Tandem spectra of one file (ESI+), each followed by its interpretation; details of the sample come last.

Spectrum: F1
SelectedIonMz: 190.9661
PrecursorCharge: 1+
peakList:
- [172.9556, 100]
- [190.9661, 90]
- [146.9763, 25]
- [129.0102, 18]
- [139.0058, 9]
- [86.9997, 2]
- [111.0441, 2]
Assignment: Main product ions: 172.9556 C7H3Cl2O+, 146.9763 C6H5Cl2+. C7H5Cl2O2+; most likely C7H4Cl2O2 as [M+H]+. No structure assigned. Class: Benzene and substituted derivatives. Estimated probability 0.99. It comes off at 0.0 min.
Possible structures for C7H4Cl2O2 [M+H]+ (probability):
- 2,4-Dichlorobenzoic acid, O=C(O)c1ccc(Cl)cc1Cl (30%)
- 2,6-dichlorobenzoic acid, O=C(O)c1c(Cl)cccc1Cl (10%)
- 2,5-dichlorobenzoic acid, O=C(O)c1cc(Cl)ccc1Cl (9%)
- 3,4-dichlorobenzoic acid, O=C(O)c1ccc(Cl)c(Cl)c1 (5%)
- 2,3-dichlorobenzoic acid, O=C(O)c1cccc(Cl)c1Cl (5%)
- something else (41%)

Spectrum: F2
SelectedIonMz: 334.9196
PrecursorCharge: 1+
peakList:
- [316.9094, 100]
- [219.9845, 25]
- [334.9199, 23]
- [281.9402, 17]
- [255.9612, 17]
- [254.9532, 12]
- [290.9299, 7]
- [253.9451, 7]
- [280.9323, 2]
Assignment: Peaks explained: 316.9094 C13H5Cl4O+, 254.9532 C12H6Cl3+. C13H7Cl4O2+; most likely C13H6Cl4O2 as [M+H]+. No structure assigned. Class: Benzene and substituted derivatives. Estimated probability 0.99. It comes off at 0.1 min.

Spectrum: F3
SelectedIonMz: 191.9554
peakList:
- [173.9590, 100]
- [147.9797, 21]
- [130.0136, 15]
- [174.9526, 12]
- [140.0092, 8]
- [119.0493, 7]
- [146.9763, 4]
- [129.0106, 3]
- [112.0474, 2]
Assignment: Unknown. It comes off at 0.1 min.

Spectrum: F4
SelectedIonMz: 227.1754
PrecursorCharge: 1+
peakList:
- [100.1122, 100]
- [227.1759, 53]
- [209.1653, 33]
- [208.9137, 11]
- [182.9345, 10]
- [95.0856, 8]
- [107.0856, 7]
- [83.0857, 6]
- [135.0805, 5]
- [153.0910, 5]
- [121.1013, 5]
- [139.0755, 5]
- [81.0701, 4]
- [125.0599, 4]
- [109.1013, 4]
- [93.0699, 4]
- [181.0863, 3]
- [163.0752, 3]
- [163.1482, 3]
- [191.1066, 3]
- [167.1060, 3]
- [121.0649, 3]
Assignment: Fragments: 209.1653 C12H21N2O+, 100.1122 C6H14N+, 95.0856 C7H11+. The ion is C12H23N2O2+. Estimated probability 0.99. It comes off at 0.1 min.

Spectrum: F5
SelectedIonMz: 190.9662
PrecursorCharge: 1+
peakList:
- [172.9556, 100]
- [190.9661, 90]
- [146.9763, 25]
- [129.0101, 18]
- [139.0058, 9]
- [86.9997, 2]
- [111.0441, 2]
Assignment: Assigned ions: 172.9556 C7H3Cl2O+, 146.9763 C6H5Cl2+. C7H5Cl2O2+; most likely C7H4Cl2O2 as [M+H]+. No structure assigned. Class: Benzene and substituted derivatives. Estimated probability 0.99. It comes off at 0.1 min.
Possible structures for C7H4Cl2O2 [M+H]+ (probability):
- 2,4-Dichlorobenzoic acid, O=C(O)c1ccc(Cl)cc1Cl (30%)
- 2,6-dichlorobenzoic acid, O=C(O)c1c(Cl)cccc1Cl (10%)
- 2,5-dichlorobenzoic acid, O=C(O)c1cc(Cl)ccc1Cl (9%)
- 3,4-dichlorobenzoic acid, O=C(O)c1ccc(Cl)c(Cl)c1 (5%)
- 2,3-dichlorobenzoic acid, O=C(O)c1cccc(Cl)c1Cl (5%)
- something else (41%)

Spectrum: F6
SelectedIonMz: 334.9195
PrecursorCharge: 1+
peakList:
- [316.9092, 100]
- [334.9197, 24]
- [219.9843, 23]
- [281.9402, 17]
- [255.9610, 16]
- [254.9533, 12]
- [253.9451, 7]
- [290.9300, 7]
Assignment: C13H7Cl4O2+; most likely C13H6Cl4O2 as [M+H]+. No structure assigned. Class: Benzene and substituted derivatives. Estimated probability 0.99. It comes off at 0.2 min.

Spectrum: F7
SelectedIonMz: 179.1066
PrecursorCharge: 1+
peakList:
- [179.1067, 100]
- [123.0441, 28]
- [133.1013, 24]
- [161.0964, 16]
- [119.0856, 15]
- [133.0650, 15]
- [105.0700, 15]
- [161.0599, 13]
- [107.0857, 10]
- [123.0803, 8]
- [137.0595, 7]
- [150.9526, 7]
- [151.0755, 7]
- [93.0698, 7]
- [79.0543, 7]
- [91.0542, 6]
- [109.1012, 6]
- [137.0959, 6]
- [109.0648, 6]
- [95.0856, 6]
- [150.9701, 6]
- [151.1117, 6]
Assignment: Assigned ions: 133.1013 C10H13+, 123.0441 C7H7O2+. C11H15O2+; most likely C11H14O2 as [M+H]+. No structure assigned. Estimated probability 0.92. It comes off at 0.2 min.

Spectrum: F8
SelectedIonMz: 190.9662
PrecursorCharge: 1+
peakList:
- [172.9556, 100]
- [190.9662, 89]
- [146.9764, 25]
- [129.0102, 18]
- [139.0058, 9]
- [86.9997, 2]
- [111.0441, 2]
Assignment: C7H5Cl2O2+; most likely C7H4Cl2O2 as [M+H]+. No structure assigned. Class: Benzene and substituted derivatives. Estimated probability 0.99. It comes off at 0.2 min.
Possible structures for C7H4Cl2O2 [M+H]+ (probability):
- 2,4-Dichlorobenzoic acid, O=C(O)c1ccc(Cl)cc1Cl (30%)
- 2,6-dichlorobenzoic acid, O=C(O)c1c(Cl)cccc1Cl (10%)
- 2,5-dichlorobenzoic acid, O=C(O)c1cc(Cl)ccc1Cl (9%)
- 3,4-dichlorobenzoic acid, O=C(O)c1ccc(Cl)c(Cl)c1 (5%)
- 2,3-dichlorobenzoic acid, O=C(O)c1cccc(Cl)c1Cl (5%)
- something else (41%)

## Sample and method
Source given for the study: environmental samples
Acquired on: Q Exactive
Study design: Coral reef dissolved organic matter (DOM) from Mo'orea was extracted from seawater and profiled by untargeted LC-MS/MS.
Material: seawater DOM (PPL extract)
Method: Q Exactive LC-MS/MS, PPL extract
Setting: coral reef, Mo'orea
Study: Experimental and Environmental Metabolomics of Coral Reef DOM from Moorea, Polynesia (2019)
